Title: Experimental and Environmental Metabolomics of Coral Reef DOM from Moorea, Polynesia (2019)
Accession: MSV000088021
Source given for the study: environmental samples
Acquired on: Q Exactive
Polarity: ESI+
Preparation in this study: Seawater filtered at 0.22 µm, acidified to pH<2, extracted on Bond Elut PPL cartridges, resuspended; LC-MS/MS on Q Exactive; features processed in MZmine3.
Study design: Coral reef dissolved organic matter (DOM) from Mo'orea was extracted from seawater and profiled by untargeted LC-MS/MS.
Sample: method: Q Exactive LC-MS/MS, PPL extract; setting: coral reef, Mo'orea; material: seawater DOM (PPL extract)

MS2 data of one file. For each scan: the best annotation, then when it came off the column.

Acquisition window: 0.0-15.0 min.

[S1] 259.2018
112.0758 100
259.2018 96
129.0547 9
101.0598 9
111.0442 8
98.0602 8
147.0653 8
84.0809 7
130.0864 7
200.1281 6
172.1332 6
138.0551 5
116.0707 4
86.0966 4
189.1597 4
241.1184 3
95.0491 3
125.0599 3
Tentative composition C13H27N2O3+. Confidence 0.84. It comes off at 1.48 min.
Annotated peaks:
  259.2018: C13H27N2O3+ (precursor)
  200.1281: C10H18NO3+ (loss of C3H9N)
  172.1332: C9H18NO2+ (loss of C4H9NO)
  138.0551: C7H8NO2+ (loss of C6H19NO)
  130.0864: C6H12NO2+ (loss of C7H15NO)
  129.0547: C6H9O3+ (loss of C7H18N2)
  116.0707: C5H10NO2+ (loss of C8H17NO)
  112.0758: C6H10NO+ (loss of C7H17NO2)
  111.0442: C6H7O2+ (loss of C7H20N2O)
  101.0598: C5H9O2+ (loss of C8H18N2O)
  98.0602: C5H8NO+ (loss of C8H19NO2)
  84.0809: C5H10N+ (loss of C8H17NO3)

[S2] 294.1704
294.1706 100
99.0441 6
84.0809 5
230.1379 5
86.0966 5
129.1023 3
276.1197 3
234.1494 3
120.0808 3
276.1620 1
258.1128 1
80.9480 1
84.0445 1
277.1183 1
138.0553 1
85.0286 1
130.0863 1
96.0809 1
Ion formula C16H24NO4+; adduct and structure open. Confidence 1.00. It comes off at 0.75 min.
Annotated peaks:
  294.1706: C16H24NO4+ (precursor)
  234.1494: C14H20NO2+ (loss of C2H4O2)
  230.1379: C11H20NO4+ (loss of C5H4)
  138.0553: C7H8NO2+ (loss of C9H16O2)
  130.0863: C6H12NO2+ (loss of C10H12O2)
  120.0808: C8H10N+ (loss of C8H14O4)
  99.0441: C5H7O2+ (loss of C11H17NO2)
  96.0809: C6H10N+ (loss of C10H14O4)
  86.0966: C5H12N+
  85.0286: C4H5O2+
  84.0809: C5H10N+
  84.0445: C4H6NO+

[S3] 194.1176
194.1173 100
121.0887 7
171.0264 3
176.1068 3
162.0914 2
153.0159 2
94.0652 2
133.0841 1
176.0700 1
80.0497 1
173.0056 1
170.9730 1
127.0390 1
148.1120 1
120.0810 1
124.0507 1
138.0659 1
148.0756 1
Ion formula C11H16NO2+; adduct and structure open. Confidence 0.99. It comes off at 1.07 min.
Annotated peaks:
  194.1173: C11H16NO2+ (precursor)
  176.1068: C11H14NO+ (loss of H2O)
  162.0914: C10H12NO+ (loss of CH4O)
  148.1120: C10H14N+ (loss of CH2O2)
  148.0756: C9H10NO+ (loss of C2H6O)
  121.0887: C8H11N+•
  120.0810: C8H10N+ (loss of C3H6O2)
  94.0652: C6H8N+ (loss of C5H8O2)
  80.0497: C5H6N+ (loss of C6H10O2)

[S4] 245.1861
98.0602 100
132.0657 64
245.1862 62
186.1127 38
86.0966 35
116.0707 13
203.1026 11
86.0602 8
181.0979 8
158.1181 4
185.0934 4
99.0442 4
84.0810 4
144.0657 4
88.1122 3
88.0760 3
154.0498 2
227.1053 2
Ion formula C12H25N2O3+; adduct and structure open. Confidence 0.97. It comes off at 1.18 min.
Annotated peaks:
  245.1862: C12H25N2O3+ (precursor)
  186.1127: C9H16NO3+ (loss of C3H9N)
  158.1181: C8H16NO2+ (loss of C4H9NO)
  132.0657: C5H10NO3+ (loss of C7H15N)
  116.0707: C5H10NO2+ (loss of C7H15NO)
  98.0602: C5H8NO+ (loss of C7H17NO2)
  86.0966: C5H12N+ (loss of C7H13NO3)
  86.0602: C4H8NO+ (loss of C8H17NO2)

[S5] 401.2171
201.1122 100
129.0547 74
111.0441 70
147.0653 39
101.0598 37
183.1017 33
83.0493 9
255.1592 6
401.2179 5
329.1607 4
Ion formula C20H33O8+; adduct and structure open. Confidence 1.00. It comes off at 0.31 min.
Annotated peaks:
  401.2179: C20H33O8+ (precursor)
  255.1592: C14H23O4+ (loss of C6H10O4)
  201.1122: C10H17O4+
  183.1017: C10H15O3+
  147.0653: C6H11O4+
  129.0547: C6H9O3+
  111.0441: C6H7O2+
  101.0598: C5H9O2+
  83.0493: C5H7O+

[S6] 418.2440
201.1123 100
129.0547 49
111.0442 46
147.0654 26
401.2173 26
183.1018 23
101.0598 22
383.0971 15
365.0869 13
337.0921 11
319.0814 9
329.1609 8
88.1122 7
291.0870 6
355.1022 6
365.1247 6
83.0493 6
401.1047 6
Ion formula C20H36NO8+; adduct and structure open. Confidence 1.00. It comes off at 1.26 min.
Annotated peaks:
  401.2173: C20H33O8+ (loss of NH3)
  201.1123: C10H17O4+
  183.1018: C10H15O3+
  147.0654: C6H11O4+
  129.0547: C6H9O3+
  111.0442: C6H7O2+
  101.0598: C5H9O2+
  83.0493: C5H7O+

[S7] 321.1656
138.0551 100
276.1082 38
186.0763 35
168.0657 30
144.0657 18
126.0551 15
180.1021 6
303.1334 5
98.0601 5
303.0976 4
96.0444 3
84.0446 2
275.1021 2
Ion formula C13H25N2O7+; adduct and structure open. Confidence 1.00. It comes off at 1.56 min.
Annotated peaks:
  276.1082: C11H18NO7+ (loss of C2H7N)
  186.0763: C8H12NO4+ (loss of C5H13NO3)
  180.1021: C10H14NO2+ (loss of C3H11NO5)
  168.0657: C8H10NO3+ (loss of C5H15NO4)
  144.0657: C6H10NO3+ (loss of C7H15NO4)
  138.0551: C7H8NO2+ (loss of C6H17NO5)
  126.0551: C6H8NO2+ (loss of C7H17NO5)
  98.0601: C5H8NO+

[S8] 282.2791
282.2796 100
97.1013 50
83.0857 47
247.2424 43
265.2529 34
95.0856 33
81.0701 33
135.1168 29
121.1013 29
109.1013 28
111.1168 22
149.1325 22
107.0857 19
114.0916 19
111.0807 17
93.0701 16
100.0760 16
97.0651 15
FA 18:1 amide, C18H35NO, [M+H]+ (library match). It comes off at 0.32 min.
Annotated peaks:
  282.2796: C18H36NO+ (precursor)
  265.2529: C18H33O+ (loss of NH3)
  247.2424: C18H31+ (loss of H2O + NH3)
  149.1325: C11H17+ (loss of C7H19NO)
  135.1168: C10H15+ (loss of C8H21NO)
  121.1013: C9H13+ (loss of C9H23NO)
  114.0916: C6H12NO+ (loss of C12H24)
  111.1168: C8H15+ (loss of C10H21NO)
  111.0807: C7H11O+ (loss of C11H25N)
  109.1013: C8H13+ (loss of C10H23NO)
  107.0857: C8H11+ (loss of C10H25NO)
  100.0760: C5H10NO+ (loss of C13H26)
  97.1013: C7H13+ (loss of C11H23NO)
  97.0651: C6H9O+ (loss of C12H27N)
  95.0856: C7H11+ (loss of C11H25NO)
  93.0701: C7H9+ (loss of C11H27NO)
  83.0857: C6H11+ (loss of C12H25NO)
  81.0701: C6H9+

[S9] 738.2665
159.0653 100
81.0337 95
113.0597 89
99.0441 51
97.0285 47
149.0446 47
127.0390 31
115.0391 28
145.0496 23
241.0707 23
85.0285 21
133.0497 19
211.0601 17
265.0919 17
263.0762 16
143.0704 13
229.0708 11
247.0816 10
Ion C27H48NO22+, likely [M+NH4]+ of C27H44O22; structure open. Confidence 0.81. It comes off at 1.07 min.
Annotated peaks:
  265.0919: C10H17O8+
  263.0762: C10H15O8+
  247.0816: C10H15O7+
  241.0707: C11H13O6+
  229.0708: C10H13O6+
  211.0601: C10H11O5+
  159.0653: C7H11O4+
  149.0446: C5H9O5+
  145.0496: C6H9O4+
  143.0704: C7H11O3+
  133.0497: C5H9O4+
  127.0390: C6H7O3+
  115.0391: C5H7O3+
  113.0597: C6H9O2+
  99.0441: C5H7O2+
  97.0285: C5H5O2+
  85.0285: C4H5O2+
  81.0337: C5H5O+

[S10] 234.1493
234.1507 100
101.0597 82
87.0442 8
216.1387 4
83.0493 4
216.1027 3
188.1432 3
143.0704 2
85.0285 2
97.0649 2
Tentative composition C14H20NO2+. Confidence 0.86. It comes off at 0.69 min.
Annotated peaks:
  234.1507: C14H20NO2+ (precursor)
  216.1387: C14H18NO+ (loss of H2O)
  101.0597: C5H9O2+ (loss of C9H11N)
  87.0442: C4H7O2+ (loss of C10H13N)
  83.0493: C5H7O+ (loss of C9H13NO)

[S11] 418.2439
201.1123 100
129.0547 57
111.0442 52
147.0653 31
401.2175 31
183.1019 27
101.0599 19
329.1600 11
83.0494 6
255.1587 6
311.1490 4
C20H32O8, [M+NH4]+: (AA-BD)2 cylic or an isomer (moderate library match). O=C1CCCCC(=O)OCCCCOC(=O)CCCCC(=O)OCCCCO1. It comes off at 0.50 min.
Annotated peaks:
  401.2175: C20H33O8+ (loss of NH3)
  255.1587: C14H23O4+ (loss of C6H13NO4)
  201.1123: C10H17O4+
  183.1019: C10H15O3+
  147.0653: C6H11O4+
  129.0547: C6H9O3+
  111.0442: C6H7O2+
  101.0599: C5H9O2+
  83.0494: C5H7O+

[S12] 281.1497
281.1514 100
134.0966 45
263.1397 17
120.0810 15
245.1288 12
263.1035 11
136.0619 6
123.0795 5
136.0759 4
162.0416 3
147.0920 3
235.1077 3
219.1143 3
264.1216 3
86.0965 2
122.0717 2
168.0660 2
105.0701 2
Ion formula C14H21N2O4+; adduct and structure open. Confidence 0.97. It comes off at 1.52 min.
Annotated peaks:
  281.1514: C14H21N2O4+ (precursor)
  263.1397: C14H19N2O3+ (loss of H2O)
  245.1288: C14H17N2O2+ (loss of 2 H2O)
  235.1077: C12H15N2O3+ (loss of C2H6O)
  168.0660: C8H10NO3+ (loss of C6H11NO)
  147.0920: C9H11N2+ (loss of C5H10O4)
  136.0759: C8H10NO+ (loss of C6H11NO3)
  134.0966: C9H12N+ (loss of C5H9NO4)
  123.0795: C8H11O+ (loss of C6H10N2O3)
  120.0810: C8H10N+ (loss of C6H11NO4)
  105.0701: C8H9+ (loss of C6H12N2O4)
  86.0965: C5H12N+ (loss of C9H9NO4)

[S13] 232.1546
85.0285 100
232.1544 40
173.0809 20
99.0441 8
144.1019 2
Level 3: CAR 4:0 | C11H21NO4 | [M+H]+. Branching and the place of the chain on the backbone are not determined. It comes off at 0.71 min.
Annotated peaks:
  232.1544: C11H22NO4+ (precursor)
  173.0809: C8H13O4+ (loss of C3H9N)
  99.0441: C5H7O2+ (loss of C6H15NO2)
  85.0285: C4H5O2+ (loss of C7H17NO2)

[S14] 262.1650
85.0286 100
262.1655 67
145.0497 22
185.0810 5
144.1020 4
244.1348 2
Lipid: CAR 5:0;O (C12H23NO5, [M+H]+). It comes off at 1.03 min.
Annotated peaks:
  262.1655: C12H24NO5+ (precursor)
  185.0810: C9H13O4+ (loss of C3H11NO)
  145.0497: C6H9O4+ (loss of C6H15NO)
  85.0286: C4H5O2+ (loss of C8H19NO3)

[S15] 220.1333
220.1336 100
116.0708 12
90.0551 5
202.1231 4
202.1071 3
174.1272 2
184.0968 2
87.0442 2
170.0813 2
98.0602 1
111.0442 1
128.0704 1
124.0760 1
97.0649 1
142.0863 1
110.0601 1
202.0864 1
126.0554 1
Ion formula C13H18NO2+; adduct and structure open. Confidence 0.98. It comes off at 1.34 min.
Annotated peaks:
  220.1336: C13H18NO2+ (precursor)
  202.1231: C13H16NO+ (loss of H2O)
  174.1272: C12H16N+ (loss of CH2O2)
  142.0863: C7H12NO2+ (loss of C6H6)
  128.0704: C6H10NO2+ (loss of C7H8)
  126.0554: C6H8NO2+ (loss of C7H10)
  124.0760: C7H10NO+ (loss of C6H8O)
  116.0708: C5H10NO2+ (loss of C8H8)
  111.0442: C6H7O2+ (loss of C7H11N)
  110.0601: C6H8NO+ (loss of C7H10O)
  98.0602: C5H8NO+ (loss of C8H10O)
  97.0649: C6H9O+ (loss of C7H9NO)
  90.0551: C3H8NO2+ (loss of C10H10)
  87.0442: C4H7O2+ (loss of C9H11N)

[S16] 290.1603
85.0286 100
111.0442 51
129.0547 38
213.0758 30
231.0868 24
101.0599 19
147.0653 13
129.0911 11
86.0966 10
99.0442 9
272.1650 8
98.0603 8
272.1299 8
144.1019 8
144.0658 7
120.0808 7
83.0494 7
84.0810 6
CAR 6:1;O2, C13H23NO6, [M+H]+; acylcarnitine by its class-specific fragments. It comes off at 0.71 min.
Annotated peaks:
  231.0868: C10H15O6+ (loss of C3H9N)
  213.0758: C10H13O5+ (loss of C3H11NO)
  147.0653: C6H11O4+ (loss of C7H13NO2)
  144.1019: C7H14NO2+ (loss of C6H10O4)
  144.0658: C6H10NO3+ (loss of C7H14O3)
  129.0911: C7H13O2+ (loss of C6H11NO4)
  129.0547: C6H9O3+ (loss of C7H15NO3)
  120.0808: C8H10N+ (loss of C5H14O6)
  111.0442: C6H7O2+ (loss of C7H17NO4)
  101.0599: C5H9O2+ (loss of C8H15NO4)
  99.0442: C5H7O2+ (loss of C8H17NO4)
  98.0603: C5H8NO+ (loss of C8H16O5)
  86.0966: C5H12N+
  85.0286: C4H5O2+
  84.0810: C5H10N+
  83.0494: C5H7O+

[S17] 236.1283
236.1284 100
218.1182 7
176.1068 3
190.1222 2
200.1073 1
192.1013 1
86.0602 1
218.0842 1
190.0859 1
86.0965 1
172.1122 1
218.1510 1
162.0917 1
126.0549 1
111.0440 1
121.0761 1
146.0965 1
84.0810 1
Ion formula C13H18NO3+; adduct and structure open. Confidence 0.99. It comes off at 0.99 min.
Annotated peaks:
  236.1284: C13H18NO3+ (precursor)
  218.1182: C13H16NO2+ (loss of H2O)
  200.1073: C13H14NO+ (loss of 2 H2O)
  192.1013: C11H14NO2+ (loss of C2H4O)
  190.1222: C12H16NO+ (loss of CH2O2)
  190.0859: C11H12NO2+ (loss of C2H6O)
  176.1068: C11H14NO+ (loss of C2H4O2)
  172.1122: C12H14N+ (loss of CH2O2 + H2O)
  162.0917: C10H12NO+ (loss of C3H6O2)
  146.0965: C10H12N+ (loss of C3H6O3)
  126.0549: C6H8NO2+ (loss of C7H10O)
  111.0440: C6H7O2+ (loss of C7H11NO)
  86.0965: C5H12N+ (loss of C8H6O3)
  86.0602: C4H8NO+ (loss of C9H10O2)
  84.0810: C5H10N+ (loss of C8H8O3)

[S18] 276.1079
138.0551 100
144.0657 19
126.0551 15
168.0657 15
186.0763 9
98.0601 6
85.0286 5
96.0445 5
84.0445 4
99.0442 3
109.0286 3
Ion formula C11H18NO7+; adduct and structure open. Confidence 1.00. It comes off at 1.10 min.
Annotated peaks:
  186.0763: C8H12NO4+ (loss of C3H6O3)
  168.0657: C8H10NO3+ (loss of C3H8O4)
  144.0657: C6H10NO3+ (loss of C5H8O4)
  138.0551: C7H8NO2+ (loss of C4H10O5)
  126.0551: C6H8NO2+ (loss of C5H10O5)
  98.0601: C5H8NO+ (loss of C6H10O6)
  96.0445: C5H6NO+ (loss of C6H12O6)
  85.0286: C4H5O2+ (loss of C7H13NO5)

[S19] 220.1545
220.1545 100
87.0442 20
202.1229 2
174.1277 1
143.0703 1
Ion formula C10H22NO4+; adduct and structure open. Confidence 0.96. It comes off at 0.83 min.
Structure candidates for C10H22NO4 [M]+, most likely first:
  [4-[(2R)-2,3-dihydroxypropoxy]-4-oxobutyl]-trimethylazanium, C[N+](C)(C)CCCC(=O)OCC(O)CO 0.48
  something else 0.52
Annotated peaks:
  220.1545: C10H22NO4+ (precursor)
  87.0442: C4H7O2+ (loss of C6H15NO2)

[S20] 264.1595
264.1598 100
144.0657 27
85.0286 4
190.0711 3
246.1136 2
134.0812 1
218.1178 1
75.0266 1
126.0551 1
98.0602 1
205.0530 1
Ion formula C15H22NO3+; adduct and structure open. Confidence 0.94. It comes off at 1.33 min.
Annotated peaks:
  264.1598: C15H22NO3+ (precursor)
  144.0657: C6H10NO3+ (loss of C9H12)
  85.0286: C4H5O2+ (loss of C11H17NO)

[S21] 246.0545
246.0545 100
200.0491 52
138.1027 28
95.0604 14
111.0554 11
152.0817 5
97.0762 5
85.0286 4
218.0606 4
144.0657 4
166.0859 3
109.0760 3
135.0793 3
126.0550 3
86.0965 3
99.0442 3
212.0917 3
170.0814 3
Tentative composition C8H12N3O4S+. Confidence 0.89. It comes off at 1.42 min.
Annotated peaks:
  246.0545: C8H12N3O4S+ (precursor)
  200.0491: C7H10N3O2S+ (loss of CH2O2)
  170.0814: C8H12NO3+ (loss of N2OS)
  152.0817: C7H10N3O+ (loss of CH2O3S)
  144.0657: C6H10NO3+ (loss of C2H2N2OS)
  138.1027: C7H12N3+ (loss of CO4S)
  126.0550: C6H8NO2+ (loss of C2H4N2O2S)
  111.0554: C5H7N2O+ (loss of C3H5NO3S)
  109.0760: C6H9N2+ (loss of C2H3NO4S)
  99.0442: C5H7O2+ (loss of C3H5N3O2S)
  97.0762: C5H9N2+ (loss of C3H3NO4S)
  95.0604: C5H7N2+ (loss of C3H5NO4S)
  86.0965: C5H12N+ (loss of C3N2O4S)
  85.0286: C4H5O2+ (loss of C4H7N3O2S)

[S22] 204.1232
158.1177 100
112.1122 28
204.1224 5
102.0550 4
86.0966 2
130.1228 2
Ion formula C9H18NO4+; adduct and structure open. Confidence 1.00. It comes off at 1.19 min.
Annotated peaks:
  204.1224: C9H18NO4+ (precursor)
  158.1177: C8H16NO2+ (loss of CH2O2)
  112.1122: C7H14N+ (loss of C2H4O4)
  102.0550: C4H8NO2+ (loss of C5H10O2)

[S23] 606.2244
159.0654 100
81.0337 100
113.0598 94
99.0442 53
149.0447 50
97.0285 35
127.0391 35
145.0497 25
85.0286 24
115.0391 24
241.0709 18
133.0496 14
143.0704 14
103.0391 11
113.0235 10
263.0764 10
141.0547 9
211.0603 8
Tentative composition C22H40NO18+. Confidence 0.89. It comes off at 0.95 min.
Annotated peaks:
  263.0764: C10H15O8+
  241.0709: C11H13O6+
  211.0603: C10H11O5+
  159.0654: C7H11O4+
  149.0447: C5H9O5+
  145.0497: C6H9O4+
  143.0704: C7H11O3+
  141.0547: C7H9O3+
  133.0496: C5H9O4+
  127.0391: C6H7O3+
  115.0391: C5H7O3+
  113.0598: C6H9O2+
  113.0235: C5H5O3+
  103.0391: C4H7O3+
  99.0442: C5H7O2+
  97.0285: C5H5O2+
  85.0286: C4H5O2+
  81.0337: C5H5O+

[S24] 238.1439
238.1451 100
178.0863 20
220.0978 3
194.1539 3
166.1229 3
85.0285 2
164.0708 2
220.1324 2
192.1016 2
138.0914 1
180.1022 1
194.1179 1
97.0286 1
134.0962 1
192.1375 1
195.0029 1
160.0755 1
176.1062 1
Ion formula C13H20NO3+; adduct and structure open. Confidence 0.93. It comes off at 0.82 min.
Annotated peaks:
  238.1451: C13H20NO3+ (precursor)
  220.1324: C13H18NO2+ (loss of H2O)
  194.1539: C12H20NO+ (loss of CO2)
  194.1179: C11H16NO2+ (loss of C2H4O)
  192.1016: C11H14NO2+ (loss of C2H6O)
  180.1022: C10H14NO2+ (loss of C3H6O)
  178.0863: C10H12NO2+ (loss of C3H8O)
  166.1229: C10H16NO+ (loss of C3H4O2)
  164.0708: C9H10NO2+ (loss of C4H10O)
  138.0914: C8H12NO+ (loss of C5H8O2)
  97.0286: C5H5O2+ (loss of C8H15NO)
  85.0285: C4H5O2+ (loss of C9H15NO)

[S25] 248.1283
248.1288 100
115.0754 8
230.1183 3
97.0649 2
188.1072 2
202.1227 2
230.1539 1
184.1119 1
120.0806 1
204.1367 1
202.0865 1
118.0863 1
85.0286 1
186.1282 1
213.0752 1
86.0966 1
Ion formula C14H18NO3+; adduct and structure open. Confidence 0.99. It comes off at 0.83 min.
Annotated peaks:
  248.1288: C14H18NO3+ (precursor)
  230.1183: C14H16NO2+ (loss of H2O)
  202.1227: C13H16NO+ (loss of CH2O2)
  202.0865: C12H12NO2+ (loss of C2H6O)
  188.1072: C12H14NO+ (loss of C2H4O2)
  186.1282: C13H16N+ (loss of CH2O3)
  184.1119: C13H14N+ (loss of CH2O2 + H2O)
  120.0806: C8H10N+ (loss of C6H8O3)
  118.0863: C5H12NO2+ (loss of C9H6O)
  115.0754: C6H11O2+ (loss of C8H7NO)
  97.0649: C6H9O+ (loss of C8H9NO2)
  86.0966: C5H12N+ (loss of C9H6O3)
  85.0286: C4H5O2+ (loss of C10H13NO)
